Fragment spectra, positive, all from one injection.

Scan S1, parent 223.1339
223.1340:94[C13H19O3+ precursor] 205.1231:22[C13H17O2+] 191.1074:16[C12H15O2+] 182.1266:22 181.1231:100[C11H17O2+] 177.1282:23[C12H17O+] 163.1489:15 163.1124:42[C11H15O+] 149.1333:18[C11H17+] 149.0968:22[C10H13O+] 145.1019:18[C11H13+] 139.0760:16[C8H11O2+] 135.1175:29[C10H15+] 135.0811:14 125.0605:19[C7H9O2+] 123.0812:25 121.1020:40 121.0656:19[C8H9O+] 119.0863:15[C9H11+] 109.1020:25[C8H13+] 107.0865:36[C8H11+] 97.0658:13[C6H9O+] 95.0865:33[C7H11+] 93.0709:36[C7H9+] 83.0866:20[C6H11+] 81.0710:26[C6H9+] 69.0710:22[C5H9+] 67.0554:13[C5H7+]
Call: The ion is C13H19O3+. (p = 1.00). RT = 10.3 min

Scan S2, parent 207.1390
207.1387:100[C13H19O2+ precursor] 189.1282:30[C13H17O+] 179.1438:31[C12H19O+] 171.1175:11[C13H15+] 165.1282:14[C11H17O+] 161.1332:67[C12H17+] 151.0762:10[C9H11O2+] 149.0968:12[C10H13O+] 147.1175:24[C11H15+] 147.0811:11[C10H11O+] 145.1019:9[C11H13+] 137.0968:8[C9H13O+] 133.1018:24 123.1176:8[C9H15+] 123.0812:29 121.1020:12 119.0864:34[C9H11+] 109.1021:14[C8H13+] 109.0657:14[C7H9O+] 107.0865:13[C8H11+] 105.0708:19[C8H9+] 95.0866:23[C7H11+] 93.0710:14[C7H9+] 91.0552:14[C7H7+] 81.0710:19[C6H9+] 79.0554:8[C6H7+] 69.0710:8[C5H9+] 67.0554:9[C5H7+]
Call: The ion is C13H19O2+. (p = 1.00). RT = 10.3 min

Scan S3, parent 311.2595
311.2592:100[C19H35O3+ precursor] 149.1332:11[C11H17+] 137.1333:8[C10H17+] 135.1176:24[C10H15+] 125.0968:10[C8H13O+] 123.1176:12[C9H15+] 123.0812:9 121.1020:29 111.1177:7[C8H15+] 111.0813:10[C7H11O+] 109.1020:25[C8H13+] 107.0864:20[C8H11+] 99.0814:6[C6H11O+] 97.1022:28[C7H13+] 97.0658:12[C6H9O+] 95.0865:41[C7H11+] 93.0709:21[C7H9+] 91.0552:8[C7H7+] 85.0658:6[C5H9O+] 83.0866:45[C6H11+] 81.0710:42[C6H9+] 79.0553:10[C6H7+] 71.0866:13[C5H11+] 69.0710:59[C5H9+] 67.0554:28[C5H7+] 57.0711:25[C4H9+] 57.0347:27[C3H5O+] 55.0554:31[C4H7+]
Call: The ion is C19H35O3+. Likely class: Glycerolipids. (p = 1.00). RT = 10.3 min

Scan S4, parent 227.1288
227.1275:100[C12H19O4+ precursor] 191.1074:15[C12H15O2+] 189.1130:22[C9H17O4+] 181.1231:27[C11H17O2+] 163.1124:20[C11H15O+] 153.1281:48[C10H17O+] 149.1334:12[C11H17+] 149.0968:11[C10H13O+] 135.1175:24[C10H15+] 135.0810:11 125.0968:47[C8H13O+] 123.0812:25 121.1020:22 111.0813:18[C7H11O+] 111.0449:30[C6H7O2+] 109.1021:24[C8H13+] 107.0864:33[C8H11+] 97.1021:44[C7H13+] 97.0658:14[C6H9O+] 95.0865:28[C7H11+] 93.0709:22[C7H9+] 83.0866:33[C6H11+] 83.0502:21[C5H7O+] 81.0709:30[C6H9+] 79.0553:15[C6H7+] 69.0710:23[C5H9+] 67.0554:27[C5H7+] 55.0554:25[C4H7+]
Call: The ion is C12H19O4+. (p = 1.00). RT = 10.3 min

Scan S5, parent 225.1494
225.1494:37[C13H21O3+ precursor] 207.1388:100[C13H19O2+] 193.1232:20[C12H17O2+] 189.1283:16[C13H17O+] 179.1438:20[C12H19O+] 167.1438:30[C11H19O+] 165.1282:18[C11H17O+] 165.0918:14[C10H13O2+] 161.1331:40[C12H17+] 151.1125:14[C10H15O+] 147.1174:30[C11H15+] 137.0967:14[C9H13O+] 133.1019:19 123.0812:35 121.1020:15 119.0863:24[C9H11+] 109.1021:29[C8H13+] 109.0657:18[C7H9O+] 107.0865:17[C8H11+] 105.0708:19[C8H9+] 97.0658:19[C6H9O+] 95.0865:36[C7H11+] 93.0709:16[C7H9+] 83.0866:22[C6H11+] 81.0710:31[C6H9+] 69.0710:25[C5H9+] 67.0554:13[C5H7+] 57.0710:13[C4H9+]
Call: Ion C13H21O3+, likely [M+H]+ of C13H20O3; structure open. (p = 0.73). RT = 10.3 min

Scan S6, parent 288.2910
288.2913:100[C17H38NO2+ precursor] 271.1707:6 270.2807:4[C17H36NO+] 255.2162:6 243.1759:5 239.1651:5 178.1317:3 177.1282:6 159.1177:6 151.0763:4 145.1019:3 135.1176:4[C10H15+] 133.1019:4 121.1021:4 119.0863:5 109.1021:3[C8H13+] 107.0860:3[C8H11+] 106.0872:23[C4H12NO2+] 105.0707:3 95.0866:7[C7H11+] 93.0709:3[C7H9+] 88.0768:13[C4H10NO+] 81.0710:6[C6H9+] 71.0867:5[C5H11+] 70.0663:5[C4H8N+] 69.0710:4[C5H9+] 67.0553:4[C5H7+] 57.0711:7[C4H9+]
Call: The ion is C17H38NO2+. (p = 0.96). RT = 10.3 min.
Chance of each structure for C17H34O2 [M+NH4]+: Methyl hexadecanoate, CCCCCCCCCCCCCCCC(=O)OC (0.30); FA 17:0, CCCCCCCCCCCCCCCCC(=O)O (0.13); something else (0.57)

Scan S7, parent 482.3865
482.3884:30[C28H52NO5+ precursor] 227.1287:4 189.1131:13[C9H17O4+] 188.1290:4[C9H18NO3+] 171.1213:6 171.1023:4[C9H15O3+] 170.1183:100[C9H16NO2+] 153.0917:15[C9H13O2+] 152.1075:6[C9H14NO+] 142.1234:15[C8H16NO+] 135.0811:17 125.0969:36[C8H13O+] 124.1129:12[C8H14N+] 111.0813:4 109.1021:8[C8H13+] 107.0865:27[C8H11+] 97.1022:33[C7H13+] 95.0866:12[C7H11+] 93.0709:6[C7H9+] 85.1023:6[C6H13+] 83.0866:21[C6H11+] 81.0710:13[C6H9+] 79.0553:9[C6H7+] 71.0867:9[C5H11+] 69.0710:9[C5H9+] 67.0554:12[C5H7+] 57.0711:11[C4H9+] 55.0554:13[C4H7+]
Call: The ion is C28H52NO5+. Another ion of the same compound would help confirm this. (p = 0.95). RT = 10.3 min

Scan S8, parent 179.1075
179.1075:100[C11H15O2+ precursor] 162.1277:8 161.1333:22 161.0970:25[C11H13O+] 151.1126:14[C10H15O+] 137.0968:67[C9H13O+] 137.0605:7[C8H9O2+] 136.0892:7[C9H12O+•] 135.1175:9[C10H15+] 133.1019:36 123.1176:11[C9H15+] 123.0813:14 121.1020:25 121.0657:12[C8H9O+] 119.0864:27[C9H11+] 113.9647:6 109.1021:20[C8H13+] 109.0657:11[C7H9O+] 107.0865:14[C8H11+] 105.0709:16[C8H9+] 95.0866:29[C7H11+] 95.0502:8[C6H7O+] 93.0709:16[C7H9+] 91.0552:11[C7H7+] 81.0710:26[C6H9+] 79.0553:8[C6H7+] 69.0711:5[C5H9+] 67.0554:12[C5H7+]
Call: Ion C11H15O2+, likely [M+H]+ of C11H14O2; structure open. (p = 0.80). RT = 10.4 min.
Chance of each structure for C11H14O2 [M+H]+: 3-acetyl-2,4,4-trimethylcyclohexa-2,5-dien-1-one, CC(=O)C1=C(C)C(=O)C=CC1(C)C (0.16); 2,6-dimethyl-6-(2-oxopropyl)cyclohexa-2,4-dien-1-one, CC(=O)CC1(C)C=CC=C(C)C1=O (0.10); 5-acetyl-4,6,6-trimethylcyclohexa-2,4-dien-1-one, CC(=O)C1=C(C)C=CC(=O)C1(C)C (0.07); something else (0.67)

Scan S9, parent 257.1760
243.1604:17[C13H23O4+] 225.1502:17[C13H21O3+] 207.1390:100[C13H19O2+] 189.1282:21[C13H17O+] 179.1440:33[C12H19O+] 171.1176:16[C13H15+] 161.1332:45[C12H17+] 147.1176:13[C11H15+] 137.0968:18[C9H13O+] 133.1021:16 123.0812:20 121.1019:18 119.0865:24[C9H11+] 111.0813:14[C7H11O+] 109.1022:25[C8H13+] 107.0864:15[C8H11+] 105.0708:13[C8H9+] 97.1022:18[C7H13+] 95.0866:40[C7H11+] 93.0709:13[C7H9+] 88.0768:13 83.0866:21[C6H11+] 81.0710:29[C6H9+] 71.0866:13[C5H11+] 69.0710:22[C5H9+] 67.0554:14[C5H7+] 57.0711:23[C4H9+] 55.0554:15[C4H7+]
Call: Ion C14H25O4+, likely [M+H]+ of C14H24O4; structure open. (p = 0.93). RT = 10.4 min

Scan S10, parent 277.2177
277.2187:44[C18H29O2+ precursor] 259.1705:15 175.1126:15[C12H15O+] 161.0969:18[C11H13O+] 151.0978:23 149.1332:18[C11H17+] 149.0240:39 147.1177:15[C11H15+] 135.1175:19[C10H15+] 133.1019:23 123.0813:24 121.1020:28 119.0863:21[C9H11+] 109.1021:24[C8H13+] 109.0656:14[C7H9O+] 107.0864:29[C8H11+] 95.0866:32[C7H11+] 93.0709:35[C7H9+] 89.0608:100 85.1023:26[C6H13+] 83.0867:17[C6H11+] 81.0710:28[C6H9+] 79.0554:15[C6H7+] 71.0867:49[C5H11+] 69.0710:19[C5H9+] 67.0554:18[C5H7+] 57.0711:43[C4H9+] 55.0554:15[C4H7+]
Call: The ion is C18H29O2+. (p = 1.00). RT = 10.4 min

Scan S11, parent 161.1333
161.1331:100[C12H17+ precursor] 146.1095:2 143.0862:1 134.1052:2 133.1018:23 133.0656:2 131.0861:1 120.0895:2 119.0863:28[C9H11+] 117.0706:1 106.0740:1 105.0708:20[C8H9+] 92.0585:1 91.0552:25[C7H7+] 79.0554:1
Call: The ion is C12H17+. (p = 1.00). RT = 10.4 min

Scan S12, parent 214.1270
214.1270:46[C11H20NOS+ precursor] 181.1596:2 173.0968:1 171.1175:1 163.1489:3 157.1021:1 149.9412:5 135.1175:1 131.9305:1 123.0813:1 121.1021:2 121.0292:1 111.0814:2 109.1020:2 107.0865:3 103.0055:2 102.0018:100[C3H4NOS+] 97.1022:3 97.0658:3 95.0866:4 93.0711:2 83.0867:4[C6H11+] 81.0710:3 71.0867:22[C5H11+] 69.0711:3 67.0554:2 57.0711:24[C4H9+] 55.0555:3
Call: [M+H]+ of C11H19NOS: Octhilinone, CCCCCCCCn1sccc1=O, or an isomer much like it. (p = 0.93). RT = 10.4 min.
Chance of each structure for C11H19NOS [M+H]+: Octhilinone, CCCCCCCCn1sccc1=O (0.47); something else (0.53)

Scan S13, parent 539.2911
539.2921:92[C25H47O10S+ precursor] 313.2747:54[C19H37O3+] 239.2379:86[C16H31O+] 191.0019:45[C6H7O5S+] 151.0066:16[C4H7O4S+] 132.9961:51[C4H5O3S+] 127.0397:54[C6H7O3+] 123.1178:19[C9H15+] 111.0450:79[C6H7O2+] 109.1020:41[C8H13+] 109.0294:76[C6H5O2+] 99.0451:28[C5H7O2+] 97.1021:19[C7H13+] 97.0295:19[C5H5O2+] 95.0865:66[C7H11+] 85.1023:46[C6H13+] 85.0296:52[C4H5O2+] 83.0867:38[C6H11+] 81.0710:51[C6H9+] 81.0346:24[C5H5O+] 73.0296:63[C3H5O2+] 71.0867:74[C5H11+] 69.0711:22[C5H9+] 69.0346:37[C4H5O+] 67.0554:24[C5H7+] 57.0711:100[C4H9+] 57.0347:20[C3H5O+] 55.0554:16[C4H7+]
Call: The ion is C25H47O10S+. Another ion of the same compound would help confirm this. (p = 0.91). RT = 10.4 min

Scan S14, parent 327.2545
327.2545:45[C19H35O4+ precursor] 176.1293:22 158.1183:50 137.0968:21[C9H13O+] 135.1175:22[C10H15+] 133.1020:21 123.1177:32[C9H15+] 123.0812:35 121.1021:35 119.0863:22[C9H11+] 113.0971:18[C7H13O+] 111.0814:21[C7H11O+] 109.1021:69[C8H13+] 109.0657:20[C7H9O+] 107.0865:28[C8H11+] 98.9852:33 97.1022:27[C7H13+] 97.0658:20[C6H9O+] 95.0866:100[C7H11+] 93.0709:31[C7H9+] 85.1023:19[C6H13+] 83.0867:42[C6H11+] 81.0710:74[C6H9+] 71.0867:20[C5H11+] 69.0711:49[C5H9+] 67.0554:36[C5H7+] 57.0711:49[C4H9+] 55.0554:26[C4H7+]
Call: The ion is C19H35O4+. (p = 1.00). RT = 10.4 min

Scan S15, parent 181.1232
181.1231:100[C11H17O2+ precursor] 163.1488:6 163.1124:18[C11H15O+] 145.1019:5[C11H13+] 139.9884:4 139.0760:7[C8H11O2+] 135.1175:21[C10H15+] 135.0812:3 125.0604:4[C7H9O2+] 123.1176:4[C9H15+] 123.0812:16 121.1020:17 121.0656:3[C8H9O+] 116.9727:10 111.0813:4[C7H11O+] 109.1021:3[C8H13+] 107.0864:15[C8H11+] 97.1020:3[C7H13+] 97.0658:3[C6H9O+] 95.0865:10[C7H11+] 93.0708:8[C7H9+] 83.0866:5[C6H11+] 83.0503:2[C5H7O+] 81.0710:7[C6H9+] 79.0553:3[C6H7+] 69.0710:5[C5H9+] 67.0553:3[C5H7+] 55.0554:3[C4H7+]
Call: The ion is C11H17O2+. (p = 1.00). RT = 10.4 min

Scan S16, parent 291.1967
291.1970:78[C18H27O3+ precursor] 273.1860:100[C18H25O2+] 245.1913:28[C17H25O+] 231.1387:20 175.1126:18 161.0968:31[C11H13O+] 159.1176:20[C12H15+] 149.0968:26[C10H13O+] 147.1175:20[C11H15+] 147.0811:19[C10H11O+] 145.1019:24[C11H13+] 137.0968:26[C9H13O+] 135.1175:24[C10H15+] 135.0811:24 133.1019:35 123.0813:29 121.1020:45 119.0864:33[C9H11+] 109.1021:34[C8H13+] 109.0657:18[C7H9O+] 107.0865:36[C8H11+] 105.0708:20[C8H9+] 95.0865:38[C7H11+] 93.0709:36[C7H9+] 81.0710:35[C6H9+] 79.0553:19[C6H7+] 69.0710:25[C5H9+] 67.0554:20[C5H7+]
Call: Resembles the [M+H-2H2O]+ spectrum of FA 18:2;O3 (m/z 293.2111); the precursor differs by -H2. Ion formula C18H27O3+. The scaffold is a hypothesis. RT = 10.4 min

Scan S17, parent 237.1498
237.1499:86[C14H21O3+ precursor] 219.2111:44 219.1751:34 219.1391:36[C14H19O2+] 205.1222:37 179.1074:58[C11H15O2+] 177.1280:59[C12H17O+] 163.1489:37[C12H19+] 163.1125:33[C11H15O+] 159.1176:53[C12H15+] 151.1125:34[C10H15O+] 149.1331:41[C11H17+] 137.0967:64[C9H13O+] 135.1174:68[C10H15+] 123.1176:41[C9H15+] 123.0812:43 121.1019:95 109.1021:86[C8H13+] 107.0865:74[C8H11+] 97.1021:38[C7H13+] 95.0865:100[C7H11+] 93.0709:56[C7H9+] 83.0866:74[C6H11+] 81.0710:80[C6H9+] 69.0710:76[C5H9+] 67.0554:48[C5H7+] 57.0711:37[C4H9+] 55.0554:33[C4H7+]
Call: The ion is C14H21O3+. (p = 0.99). RT = 10.5 min

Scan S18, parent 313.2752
313.2751:100[C19H37O3+ precursor] 257.2480:10[C16H33O2+] 239.2392:4[C16H31O+] 137.1331:3[C10H17+] 123.1176:7[C9H15+] 121.1018:2 117.0915:2 111.1180:1 110.1057:1 109.1022:14[C8H13+] 103.0763:3[C5H11O2+] 97.1022:8[C7H13+] 97.0657:1 96.0900:1 95.0866:24[C7H11+] 93.0708:1 89.0609:5 86.1057:1 85.1023:30[C6H13+] 83.0866:17[C6H11+] 81.0710:13[C6H9+] 71.0867:46[C5H11+] 69.0711:11[C5H9+] 67.0554:8[C5H7+] 58.0743:2 57.0711:59[C4H9+] 57.0347:20[C3H5O+] 55.0554:7[C4H7+]
Call: The ion is C19H37O3+. (p = 1.00). RT = 10.5 min

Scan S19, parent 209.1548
209.1540:100[C13H21O2+ precursor] 191.1438:33[C13H19O+] 191.1076:15 173.1333:19[C13H17+] 167.1438:19[C11H19O+] 167.1073:15[C10H15O2+] 163.1489:25[C12H19+] 163.1124:18[C11H15O+] 151.1125:15[C10H15O+] 149.1331:32[C11H17+] 149.0968:24[C10H13O+] 135.1174:36[C10H15+] 135.0811:18 133.1019:27 123.1176:52[C9H15+] 123.0812:15 121.1020:35 109.1021:37[C8H13+] 109.0656:16[C7H9O+] 107.0864:44[C8H11+] 95.0865:36[C7H11+] 93.0709:28[C7H9+] 85.0659:12[C5H9O+] 85.0295:14[C4H5O2+] 83.0866:14[C6H11+] 81.0710:37[C6H9+] 69.0710:26[C5H9+] 67.0553:23[C5H7+]
Call: The ion is C13H21O2+. (p = 1.00). RT = 10.5 min

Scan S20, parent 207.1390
207.1387:100[C13H19O2+ precursor] 189.1282:23[C13H17O+] 189.0921:11 179.1438:25[C12H19O+] 165.1281:30[C11H17O+] 165.0919:10[C10H13O2+] 161.1332:33[C12H17+] 161.0969:12[C11H13O+] 151.0760:11[C9H11O2+] 149.0968:20[C10H13O+] 147.1175:26[C11H15+] 147.0811:14[C10H11O+] 133.1019:26 123.1175:14[C9H15+] 123.0813:17 121.1020:17 119.0863:26[C9H11+] 115.9648:14 109.1021:24[C8H13+] 109.0657:12[C7H9O+] 107.0864:18[C8H11+] 105.0707:18[C8H9+] 95.0866:24[C7H11+] 93.0709:12[C7H9+] 91.0552:10[C7H7+] 81.0710:20[C6H9+] 69.0710:11[C5H9+] 67.0554:11[C5H7+]
Call: The ion is C13H19O2+. (p = 1.00). RT = 10.5 min

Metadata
Source given for the study: environmental samples
Material: algae extract 45% in marine DOM
Extract: PPL solid-phase extraction
Method: laboratory 12
Dataset: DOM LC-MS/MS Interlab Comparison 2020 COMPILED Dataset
